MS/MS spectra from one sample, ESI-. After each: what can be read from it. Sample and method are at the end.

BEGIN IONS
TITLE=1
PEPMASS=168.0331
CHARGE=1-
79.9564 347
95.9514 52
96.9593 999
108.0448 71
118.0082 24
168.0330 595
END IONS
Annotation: C4H10NO4S-; most likely C4H11NO4S as [M-H]-. No structure assigned. Likely class: Organic sulfuric acids and derivatives. RT = 1.5 min Collision energy 57.
Ranked candidates for C4H11NO4S [M-H]-: [2-(dimethylamino)ethoxy]sulfonic acid, CN(C)CCOS(=O)(=O)O: 18% | 2-(ethylamino)ethyl hydrogen sulfate, CCNCCOS(=O)(=O)O: 7% | (2-amino-2-methylpropyl) hydrogen sulfate, CC(C)(N)COS(=O)(=O)O: 3% | other: 72%
Assigned peaks: 168.0330: C4H10NO4S- precursor | 96.9593: HO4S- loss of C4H9N

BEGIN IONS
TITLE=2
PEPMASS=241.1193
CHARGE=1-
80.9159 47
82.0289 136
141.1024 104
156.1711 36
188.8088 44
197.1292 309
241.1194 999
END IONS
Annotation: C11H17N2O4-; most likely C11H18N2O4 as [M-H]-. No structure assigned. Likely class: Carboxylic acids and derivatives. RT = 1.4 min Collision energy 57.
Ranked candidates for C11H18N2O4 [M-H]-: Pyroglutamylleucine, CC(C)CC(NC(=O)C1CCC(=O)N1)C(=O)O: 29% | PyroglutamylIsoleucine, CCC(C)C(NC(=O)C1CCC(=O)N1)C(=O)O: 11% | other: 60%
Assigned peaks: 241.1194: C11H17N2O4- precursor | 197.1292: C10H17N2O2- loss of CO2 | 141.1024: C7H13N2O- | 82.0289: C4H4NO-

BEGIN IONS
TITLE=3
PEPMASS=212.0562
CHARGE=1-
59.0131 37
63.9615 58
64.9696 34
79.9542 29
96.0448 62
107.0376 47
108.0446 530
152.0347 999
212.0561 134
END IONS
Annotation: The ion is C9H10NO5-. RT = 1.5 min Collision energy 57.
Assigned peaks: 212.0561: C9H10NO5- precursor | 152.0347: C7H6NO3- loss of C2H4O2 | 108.0446: C6H6NO- | 96.0448: C5H6NO-

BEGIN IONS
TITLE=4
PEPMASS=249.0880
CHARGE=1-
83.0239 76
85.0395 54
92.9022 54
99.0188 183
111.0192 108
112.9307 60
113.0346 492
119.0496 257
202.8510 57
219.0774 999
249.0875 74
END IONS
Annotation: The ion is C12H13N2O4-. RT = 1.4 min Collision energy 57.
Assigned peaks: 249.0875: C12H13N2O4- precursor | 219.0774: C11H11N2O3- loss of CH2O | 119.0496: C8H7O- | 113.0346: C4H5N2O2- | 111.0192: C4H3N2O2- | 99.0188: C3H3N2O2- | 85.0395: C3H5N2O- | 83.0239: C3H3N2O-

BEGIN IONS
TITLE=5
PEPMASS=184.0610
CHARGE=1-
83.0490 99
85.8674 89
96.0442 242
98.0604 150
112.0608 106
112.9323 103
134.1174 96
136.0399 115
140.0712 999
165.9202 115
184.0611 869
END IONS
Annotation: C8H10NO4-; most likely C8H11NO4 as [M-H]-. No structure assigned. RT = 1.4 min Collision energy 57.
Ranked candidates for C8H11NO4 [M-H]-: 2-[[5-(hydroxymethyl)furan-2-yl]methylamino]acetic acid, O=C(O)CNCc1ccc(CO)o1: 13% | Eglumegad, NC1(C(=O)O)CCC2C(C(=O)O)C21: 6% | other: 81%
Assigned peaks: 184.0611: C8H10NO4- precursor | 140.0712: C7H10NO2- loss of CO2 | 136.0399: C7H6NO2- loss of CH4O2 | 98.0604: C5H8NO- loss of C3H2O3 | 96.0442: C5H6NO- loss of C3H4O3 | 83.0490: C5H7O-

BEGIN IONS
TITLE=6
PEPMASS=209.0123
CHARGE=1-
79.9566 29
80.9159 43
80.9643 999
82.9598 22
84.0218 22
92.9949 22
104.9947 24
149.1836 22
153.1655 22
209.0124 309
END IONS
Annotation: C6H9O6S-; most likely C6H10O6S as [M-H]-. No structure assigned. RT = 1.4 min Collision energy 57.
Ranked candidates for C6H10O6S [M-H]-: CCOC(=O)C(=O)CCS(=O)(=O)O (in silico): 8% | 1-methoxy-1,4-dioxopentane-3-sulfonic acid, COC(=O)CC(C(C)=O)S(=O)(=O)O: 3% | other: 89%
Assigned peaks: 209.0124: C6H9O6S- precursor | 80.9643: HO3S-

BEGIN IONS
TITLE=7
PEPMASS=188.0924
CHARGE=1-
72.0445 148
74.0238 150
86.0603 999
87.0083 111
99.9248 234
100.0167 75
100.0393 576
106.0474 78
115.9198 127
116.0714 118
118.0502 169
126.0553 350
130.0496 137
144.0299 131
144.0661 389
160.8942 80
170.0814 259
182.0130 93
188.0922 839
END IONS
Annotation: C8H14NO4-; most likely C8H15NO4 as [M-H]-. No structure assigned. RT = 1.3 min Collision energy 57.
Ranked candidates for C8H15NO4 [M-H]-: 2 -(Butylamido)-4-hydroxybutanoic acid, CCCC(=O)NC(CCO)C(=O)O: 19% | 4-hydroxy-2-(2-methylpropanoylamino)butanoic acid, CC(C)C(=O)NC(CCO)C(=O)O (in silico): 3% | other: 78%
Assigned peaks: 188.0922: C8H14NO4- precursor | 170.0814: C8H12NO3- loss of H2O | 144.0661: C6H10NO3- loss of C2H4O | 144.0299: C5H6NO4- loss of C3H8 | 130.0496: C5H8NO3- loss of C3H6O | 126.0553: C6H8NO2- loss of C2H6O2 | 118.0502: C4H8NO3- loss of C4H6O | 116.0714: C5H10NO2- loss of C3H4O2 | 100.0393: C4H6NO2- loss of C4H8O2 | 87.0083: C3H3O3- | 86.0603: C4H8NO- | 74.0238: C2H4NO2- | 72.0445: C3H6NO-

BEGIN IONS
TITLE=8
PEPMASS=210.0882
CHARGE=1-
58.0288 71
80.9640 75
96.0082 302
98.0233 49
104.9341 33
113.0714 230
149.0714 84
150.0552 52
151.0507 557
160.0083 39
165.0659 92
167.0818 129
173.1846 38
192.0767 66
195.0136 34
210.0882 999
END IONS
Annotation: The ion is C9H12N3O3-. RT = 1.5 min Collision energy 57.
Assigned peaks: 210.0882: C9H12N3O3- precursor | 192.0767: C9H10N3O2- loss of H2O | 167.0818: C8H11N2O2- loss of HNCO | 165.0659: C8H9N2O2- loss of CH3NO | 151.0507: C7H7N2O2- loss of C2H5NO | 150.0552: C8H8NO2- loss of CH4N2O | 149.0714: C8H9N2O- loss of CH3NO2 | 113.0714: C5H9N2O- loss of C4H3NO2 | 98.0233: C4H4NO2- | 96.0082: C4H2NO2- | 58.0288: C2H4NO-

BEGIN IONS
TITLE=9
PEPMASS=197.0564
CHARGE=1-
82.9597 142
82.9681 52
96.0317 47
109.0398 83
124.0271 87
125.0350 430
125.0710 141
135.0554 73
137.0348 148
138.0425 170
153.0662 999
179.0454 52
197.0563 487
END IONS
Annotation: The ion is C8H9N2O4-. RT = 1.5 min Collision energy 57.
Assigned peaks: 197.0563: C8H9N2O4- precursor | 179.0454: C8H7N2O3- loss of H2O | 153.0662: C7H9N2O2- loss of CO2 | 137.0348: C6H5N2O2- loss of C2H4O2 | 135.0554: C7H7N2O- loss of CH2O3 | 125.0710: C6H9N2O- loss of C2O3 | 125.0350: C5H5N2O2- loss of C3H4O2 | 109.0398: C5H5N2O- loss of C3H4O3

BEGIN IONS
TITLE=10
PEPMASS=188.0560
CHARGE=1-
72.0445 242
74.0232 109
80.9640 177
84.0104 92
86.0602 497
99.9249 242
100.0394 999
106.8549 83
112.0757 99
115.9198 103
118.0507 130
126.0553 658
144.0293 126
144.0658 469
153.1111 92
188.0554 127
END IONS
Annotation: The ion is C7H10NO5-. RT = 1.2 min Collision energy 57.
Assigned peaks: 188.0554: C7H10NO5- precursor | 144.0658: C6H10NO3- loss of CO2 | 144.0293: C5H6NO4- loss of C2H4O | 126.0553: C6H8NO2- loss of CH2O3 | 118.0507: C4H8NO3- loss of C3H2O2 | 100.0394: C4H6NO2- loss of C3H4O3 | 86.0602: C4H8NO- | 74.0232: C2H4NO2- | 72.0445: C3H6NO-

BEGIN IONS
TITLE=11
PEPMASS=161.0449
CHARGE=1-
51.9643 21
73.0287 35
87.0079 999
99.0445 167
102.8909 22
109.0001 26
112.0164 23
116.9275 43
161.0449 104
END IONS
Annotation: The ion is C6H9O5-. RT = 1.4 min Collision energy 57.
Assigned peaks: 161.0449: C6H9O5- precursor | 99.0445: C5H7O2- loss of CH2O3 | 87.0079: C3H3O3- loss of C3H6O2

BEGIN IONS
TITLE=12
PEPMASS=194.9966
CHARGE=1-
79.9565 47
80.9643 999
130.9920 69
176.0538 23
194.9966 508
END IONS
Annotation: C5H7O6S-; most likely C5H8O6S as [M-H]-. No structure assigned. RT = 1.5 min Collision energy 57.
Ranked candidates for C5H8O6S [M-H]-: O=C(O)C(=O)CCCS(=O)(=O)O (in silico): 7% | 2-oxo-4-sulfopentanoic acid, CC(CC(=O)C(=O)O)S(=O)(=O)O: 5% | COC(=O)C(=O)CCS(=O)(=O)O (in silico): 3% | other: 85%
Assigned peaks: 194.9966: C5H7O6S- precursor | 80.9643: HO3S-

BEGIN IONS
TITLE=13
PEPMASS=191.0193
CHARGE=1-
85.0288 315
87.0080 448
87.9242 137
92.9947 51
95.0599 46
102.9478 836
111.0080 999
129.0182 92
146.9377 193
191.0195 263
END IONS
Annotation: Neutral formula C6H8O7 ([M-H]-); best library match Citric acid, SMILES O=C(O)CC(O)(CC(=O)O)C(=O)O. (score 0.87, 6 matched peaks). RT = 1.3 min Collision energy 57.
Assigned peaks: 191.0195: C6H7O7- precursor | 129.0182: C5H5O4- loss of CH2O3 | 111.0080: C5H3O3- loss of CH4O4 | 87.0080: C3H3O3- | 85.0288: C4H5O2-

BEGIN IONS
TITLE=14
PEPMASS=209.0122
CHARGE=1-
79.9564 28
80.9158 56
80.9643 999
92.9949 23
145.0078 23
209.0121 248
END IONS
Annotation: The ion is C6H9O6S-. RT = 1.3 min Collision energy 57.
Assigned peaks: 209.0121: C6H9O6S- precursor | 80.9643: HO3S-

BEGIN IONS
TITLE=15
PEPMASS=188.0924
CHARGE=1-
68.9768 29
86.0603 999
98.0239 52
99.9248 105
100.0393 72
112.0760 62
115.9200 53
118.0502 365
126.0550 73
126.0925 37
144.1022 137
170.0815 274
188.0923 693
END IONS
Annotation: C8H14NO4-; most likely C8H15NO4 as [M-H]-. No structure assigned. RT = 1.4 min Collision energy 57.
Ranked candidates for C8H15NO4 [M-H]-: 2 -(Butylamido)-4-hydroxybutanoic acid, CCCC(=O)NC(CCO)C(=O)O: 20% | 4-hydroxy-2-(2-methylpropanoylamino)butanoic acid, CC(C)C(=O)NC(CCO)C(=O)O (in silico): 3% | other: 77%
Assigned peaks: 188.0923: C8H14NO4- precursor | 170.0815: C8H12NO3- loss of H2O | 144.1022: C7H14NO2- loss of CO2 | 126.0550: C6H8NO2- loss of C2H6O2 | 118.0502: C4H8NO3- loss of C4H6O | 112.0760: C6H10NO- loss of C2H4O3 | 100.0393: C4H6NO2- loss of C4H8O2 | 98.0239: C4H4NO2- loss of C4H10O2 | 86.0603: C4H8NO-

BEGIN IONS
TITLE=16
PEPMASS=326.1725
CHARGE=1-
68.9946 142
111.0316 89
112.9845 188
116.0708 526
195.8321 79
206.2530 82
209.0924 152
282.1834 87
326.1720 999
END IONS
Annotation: The ion is C15H24N3O5-. RT = 1.5 min Collision energy 57.
Assigned peaks: 326.1720: C15H24N3O5- precursor | 209.0924: C10H13N2O3- | 116.0708: C5H10NO2-

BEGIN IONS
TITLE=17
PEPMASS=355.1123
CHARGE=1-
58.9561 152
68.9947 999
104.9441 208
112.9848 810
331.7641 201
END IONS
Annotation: C13H18F3N2O6-; most likely C11H18N2O4 as [M+CF3COO]-. No structure assigned. Another ion of the same compound would help confirm this. RT = 1.5 min Collision energy 57.
Assigned peaks: 112.9848: C2F3O2- | 68.9947: CF3-

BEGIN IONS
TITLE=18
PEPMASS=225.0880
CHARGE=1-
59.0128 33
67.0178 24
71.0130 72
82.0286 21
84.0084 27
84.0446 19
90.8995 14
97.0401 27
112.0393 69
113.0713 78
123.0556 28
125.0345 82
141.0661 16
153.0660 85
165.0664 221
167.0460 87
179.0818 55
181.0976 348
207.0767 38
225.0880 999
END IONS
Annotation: The ion is C10H13N2O4-. RT = 1.5 min Collision energy 57.
Assigned peaks: 225.0880: C10H13N2O4- precursor | 207.0767: C10H11N2O3- loss of H2O | 181.0976: C9H13N2O2- loss of CO2 | 179.0818: C9H11N2O2- loss of CH2O2 | 167.0460: C7H7N2O3- loss of C3H6O | 165.0664: C8H9N2O2- loss of C2H4O2 | 153.0660: C7H9N2O2- loss of C3H4O2 | 141.0661: C6H9N2O2- loss of C4H4O2 | 125.0345: C5H5N2O2- | 123.0556: C6H7N2O- | 113.0713: C5H9N2O- | 112.0393: C5H6NO2- | 97.0401: C4H5N2O- | 84.0446: C4H6NO- | 84.0084: C3H2NO2- | 82.0286: C4H4NO- | 71.0130: C3H3O2- | 67.0178: C4H3O- | 59.0128: C2H3O2-

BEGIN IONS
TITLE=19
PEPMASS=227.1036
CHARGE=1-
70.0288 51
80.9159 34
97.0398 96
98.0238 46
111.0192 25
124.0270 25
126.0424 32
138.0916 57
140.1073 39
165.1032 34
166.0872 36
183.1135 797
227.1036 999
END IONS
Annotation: The ion is C10H15N2O4-. May be an in-source fragment. RT = 1.3 min Collision energy 57.
Assigned peaks: 227.1036: C10H15N2O4- precursor | 183.1135: C9H15N2O2- loss of CO2 | 166.0872: C9H12NO2- loss of CH3NO2 | 165.1032: C9H13N2O- loss of CH2O3 | 140.1073: C8H14NO- loss of C2HNO3 | 138.0916: C8H12NO- loss of C2H3NO3 | 98.0238: C4H4NO2- | 97.0398: C4H5N2O- | 70.0288: C3H4NO-

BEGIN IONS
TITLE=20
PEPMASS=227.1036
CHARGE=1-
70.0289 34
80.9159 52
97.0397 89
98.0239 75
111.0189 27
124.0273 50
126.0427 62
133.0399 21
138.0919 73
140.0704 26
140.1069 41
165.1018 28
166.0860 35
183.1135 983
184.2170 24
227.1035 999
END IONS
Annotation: The ion is C10H15N2O4-. May be an in-source fragment. RT = 1.3 min Collision energy 57.
Assigned peaks: 227.1035: C10H15N2O4- precursor | 183.1135: C9H15N2O2- loss of CO2 | 140.1069: C8H14NO- loss of C2HNO3 | 138.0919: C8H12NO- loss of C2H3NO3 | 98.0239: C4H4NO2- | 97.0397: C4H5N2O-

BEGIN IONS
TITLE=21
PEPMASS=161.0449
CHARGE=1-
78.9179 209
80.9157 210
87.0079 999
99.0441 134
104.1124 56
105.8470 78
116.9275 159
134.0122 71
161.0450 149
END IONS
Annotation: The ion is C6H9O5-. RT = 1.3 min Collision energy 57.
Assigned peaks: 161.0450: C6H9O5- precursor | 99.0441: C5H7O2- loss of CH2O3 | 87.0079: C3H3O3- loss of C3H6O2

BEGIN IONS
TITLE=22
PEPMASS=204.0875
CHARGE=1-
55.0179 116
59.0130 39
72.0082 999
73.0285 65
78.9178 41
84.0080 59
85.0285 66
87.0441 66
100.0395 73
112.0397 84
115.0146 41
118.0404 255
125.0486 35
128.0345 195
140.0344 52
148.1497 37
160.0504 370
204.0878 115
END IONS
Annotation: The ion is C8H14NO5-. RT = 1.3 min Collision energy 57.
Assigned peaks: 204.0878: C8H14NO5- precursor | 140.0344: C6H6NO3- loss of C2H8O2 | 128.0345: C5H6NO3- loss of C3H8O2 | 112.0397: C5H6NO2- loss of C3H8O3 | 100.0395: C4H6NO2- | 87.0441: C4H7O2- | 85.0285: C4H5O2- | 84.0080: C3H2NO2- | 73.0285: C3H5O2- | 72.0082: C2H2NO2- | 55.0179: C3H3O-

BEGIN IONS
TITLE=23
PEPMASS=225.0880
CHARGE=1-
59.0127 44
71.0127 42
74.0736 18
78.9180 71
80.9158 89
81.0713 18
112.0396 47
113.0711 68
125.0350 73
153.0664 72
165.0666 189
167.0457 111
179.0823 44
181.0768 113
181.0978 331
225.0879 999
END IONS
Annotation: The ion is C10H13N2O4-. RT = 1.3 min Collision energy 57.
Assigned peaks: 225.0879: C10H13N2O4- precursor | 181.0978: C9H13N2O2- loss of CO2 | 179.0823: C9H11N2O2- loss of CH2O2 | 167.0457: C7H7N2O3- loss of C3H6O | 165.0666: C8H9N2O2- loss of C2H4O2 | 153.0664: C7H9N2O2- loss of C3H4O2 | 125.0350: C5H5N2O2- | 113.0711: C5H9N2O- | 112.0396: C5H6NO2- | 81.0713: C6H9- | 71.0127: C3H3O2- | 59.0127: C2H3O2-

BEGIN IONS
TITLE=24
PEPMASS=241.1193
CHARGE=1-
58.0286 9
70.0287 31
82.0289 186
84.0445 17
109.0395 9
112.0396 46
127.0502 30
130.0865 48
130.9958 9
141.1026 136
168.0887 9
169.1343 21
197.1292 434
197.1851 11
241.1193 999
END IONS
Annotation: The ion is C11H17N2O4-. Likely class: Carboxylic acids and derivatives. RT = 1.5 min Collision energy 57.
Assigned peaks: 241.1193: C11H17N2O4- precursor | 197.1292: C10H17N2O2- loss of CO2 | 169.1343: C9H17N2O- loss of C2O3 | 141.1026: C7H13N2O- | 130.0865: C6H12NO2- | 127.0502: C5H7N2O2- | 112.0396: C5H6NO2- | 84.0445: C4H6NO- | 82.0289: C4H4NO- | 70.0287: C3H4NO-

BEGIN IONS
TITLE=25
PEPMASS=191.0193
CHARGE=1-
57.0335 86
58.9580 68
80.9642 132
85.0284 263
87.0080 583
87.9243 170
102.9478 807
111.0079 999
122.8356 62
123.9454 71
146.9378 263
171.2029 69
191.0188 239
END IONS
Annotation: Citric acid, O=C(O)CC(O)(CC(=O)O)C(=O)O; C6H8O7, [M-H]-. No standard was run. RT = 1.5 min Collision energy 57.
Ranked candidates for C6H8O7 [M-H]-: Citric acid, O=C(O)CC(O)(CC(=O)O)C(=O)O: 93% | other: 7%
Assigned peaks: 191.0188: C6H7O7- precursor | 111.0079: C5H3O3- loss of CH4O4 | 87.0080: C3H3O3- | 85.0284: C4H5O2- | 57.0335: C3H5O-

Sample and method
Acquired on: Thermo Q Exactive HF hybrid Orbitrap
Dose: 20 µM
Material: bacterial growth medium
Run type: medium control
Treatment: Praziquantel
Medium: Brain Heart Infusion
Sample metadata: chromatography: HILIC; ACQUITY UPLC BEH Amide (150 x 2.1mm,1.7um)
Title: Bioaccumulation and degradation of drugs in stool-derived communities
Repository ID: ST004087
